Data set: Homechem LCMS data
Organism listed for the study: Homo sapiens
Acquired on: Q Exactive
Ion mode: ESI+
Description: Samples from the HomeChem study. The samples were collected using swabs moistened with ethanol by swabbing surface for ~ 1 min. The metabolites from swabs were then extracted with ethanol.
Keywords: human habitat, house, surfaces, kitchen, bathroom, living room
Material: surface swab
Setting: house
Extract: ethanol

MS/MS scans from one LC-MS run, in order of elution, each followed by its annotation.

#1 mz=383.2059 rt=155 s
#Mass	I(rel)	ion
99.0442	0.02	C5H7O2+
109.0647	0.01	C7H9O+
135.0805	0.01
145.0498	0.01	C6H9O4+
295.1521	0.01
325.1640	0.02	C17H25O6+ (loss of C3H6O)
347.1851	0.01	C20H27O5+ (loss of 2 H2O)
365.1558	0.02
365.1944	0.17	C20H29O6+ (loss of H2O)
383.2057	1.00	C20H31O7+ (precursor)
Annotation: Ion C20H31O7+; neutral C20H30O7, RDBE 6; structure open.

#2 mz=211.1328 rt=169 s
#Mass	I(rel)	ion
81.0701	0.21	C6H9+ (loss of C6H10O3)
95.0856	0.48	C7H11+ (loss of C5H8O3)
97.0649	0.24	C6H9O+ (loss of C6H10O2)
121.0648	0.24	C8H9O+ (loss of C4H10O2)
125.0597	1.00	C7H9O2+ (loss of C5H10O)
125.0961	0.17
147.1168	0.18	C11H15+ (loss of CH2O2 + H2O)
165.1274	0.39	C11H17O+ (loss of CH2O2)
193.1223	0.50	C12H17O2+ (loss of H2O)
211.1326	0.27	C12H19O3+ (precursor)
Annotation: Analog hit: 2-(6-hydroxy-6-methyloctyl)-2H-furan-5-one | CCC(C)(O)CCCCCC1C=CC(=O)O1 | [M+H-H2O]+ | delta +1.9793 | +O -CH2. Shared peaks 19, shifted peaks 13. Ion formula C12H19O3+. The formula is firmer than the structure.

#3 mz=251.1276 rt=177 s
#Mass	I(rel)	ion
109.0648	1.00	C7H9O+ (loss of C7H10O3)
123.0440	0.37	C7H7O2+ (loss of C7H12O2)
123.0803	0.64	C8H11O+ (loss of C6H8O3)
141.0910	0.37	C8H13O2+ (loss of C6H6O2)
145.1011	0.32	C11H13+ (loss of C3H6O4)
173.0961	0.34	C12H13O+ (loss of C2H6O3)
175.0754	0.68	C11H11O2+ (loss of C3H8O2)
191.1066	0.41	C12H15O2+ (loss of C2H4O2)
233.1172	0.84	C14H17O3+ (loss of H2O)
251.1272	0.64	C14H19O4+ (precursor)
Annotation: The ion is C14H19O4+. (p = 1.00)

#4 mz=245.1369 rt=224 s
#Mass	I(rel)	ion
79.0544	0.16	C6H7+ (loss of C4H15NaO5)
81.0701	0.12	C6H9+ (loss of C4H13NaO5)
83.0856	0.26	C6H11+ (loss of C4H11NaO5)
97.1011	0.96	C7H13+ (loss of C3H9NaO5)
107.0855	0.26	C8H11+ (loss of C2H11NaO5)
125.0960	1.00
135.0805	0.13
171.1015	0.14	C9H15O3+ (loss of CH7NaO2)
189.1120	0.52	C9H17O4+ (loss of CH5NaO)
245.1357	0.70	C10H22NaO5+ (precursor)
Annotation: The ion is C10H22NaO5+. May be an in-source fragment. (p = 0.96)

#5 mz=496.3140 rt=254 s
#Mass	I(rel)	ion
97.1012	0.58	C7H13+
107.0854	0.20	C8H11+
125.0962	0.74
153.0908	0.24	C9H13O2+
171.1015	0.19	C9H15O3+
189.1120	1.00	C9H17O4+
227.1281	0.32	C12H19O4+
369.2277	0.49	C20H33O6+ (loss of C3H13NO4)
387.2366	0.16	C20H35O7+ (loss of C3H11NO3)
461.2754	0.41	C23H41O9+ (loss of H2O + NH3)
Annotation: C23H46NO10+; most likely C23H42O10 as [M+NH4]+. No structure assigned. (p = 0.92)

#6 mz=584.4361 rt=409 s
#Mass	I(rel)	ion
85.1012	1.00	C6H13+
87.0441	0.18	C4H7O2+
89.0597	0.33	C4H9O2+
99.1168	0.10	C7H15+
103.0389	0.48	C4H7O3+
117.0908	0.19	C6H13O2+
133.0857	0.23	C6H13O3+
141.1638	0.15	C10H21+
207.1228	0.10	C9H19O5+
253.1280	0.11	C10H21O7+
Annotation: C29H62NO10+; most likely C29H58O10 as [M+NH4]+. No structure assigned. (p = 0.90).
Structure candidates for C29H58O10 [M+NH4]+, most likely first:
CCCCCCCCCCCCCOCCOCCOCCOCCOCCOCCOCCOCC(=O)O: 41%
something else: 59%
